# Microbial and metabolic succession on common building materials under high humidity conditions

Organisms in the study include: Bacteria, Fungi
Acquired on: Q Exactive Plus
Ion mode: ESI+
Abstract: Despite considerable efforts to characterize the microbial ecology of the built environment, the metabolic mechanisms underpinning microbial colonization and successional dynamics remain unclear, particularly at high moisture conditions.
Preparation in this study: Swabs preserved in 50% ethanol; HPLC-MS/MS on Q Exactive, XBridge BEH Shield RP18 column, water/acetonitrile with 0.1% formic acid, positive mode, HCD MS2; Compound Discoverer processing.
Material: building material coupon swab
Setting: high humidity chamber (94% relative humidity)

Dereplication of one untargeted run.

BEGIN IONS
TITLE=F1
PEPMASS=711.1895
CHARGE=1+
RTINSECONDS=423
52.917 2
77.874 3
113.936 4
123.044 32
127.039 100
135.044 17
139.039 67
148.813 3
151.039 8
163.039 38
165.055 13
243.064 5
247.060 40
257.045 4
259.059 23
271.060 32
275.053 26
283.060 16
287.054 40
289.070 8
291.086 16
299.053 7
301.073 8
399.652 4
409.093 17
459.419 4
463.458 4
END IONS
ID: Ion C35H35O16+, likely [M+H]+ of C35H34O16; structure open. Class: Flavonoids.
Ranked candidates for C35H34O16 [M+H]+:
- Oc1cc(O)c2c(c1)OC(c1ccc(O)c(O)c1)C(OC1OCC(O)C(O)C1O)C2c1c(O)cc(O)c2c1OC(c1ccc(O)c(O)c1)C(O)C2 (in silico) 0.16
- Oc1cc(O)c2c(c1)OC(c1ccc(O)c(O)c1)C(O)C2c1c(OC2OCC(O)C(O)C2O)cc(O)c2c1OC(c1ccc(O)c(O)c1)C(O)C2 0.06
- something else 0.78

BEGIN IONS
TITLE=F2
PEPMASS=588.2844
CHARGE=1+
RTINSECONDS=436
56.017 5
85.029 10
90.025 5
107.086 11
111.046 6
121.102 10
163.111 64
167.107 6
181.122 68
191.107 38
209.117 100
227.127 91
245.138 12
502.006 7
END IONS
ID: Ion formula C24H46NO15+; adduct and structure open.

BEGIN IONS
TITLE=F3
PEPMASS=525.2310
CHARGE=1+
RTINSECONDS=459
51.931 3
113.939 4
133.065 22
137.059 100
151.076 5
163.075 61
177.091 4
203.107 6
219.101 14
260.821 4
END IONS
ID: Fragment formulas: 219.101 C13H15O3+, 163.075 C10H11O2+, 137.059 C8H9O2+, 133.065 C9H9O+. Ion formula C26H37O11+; adduct and structure open.
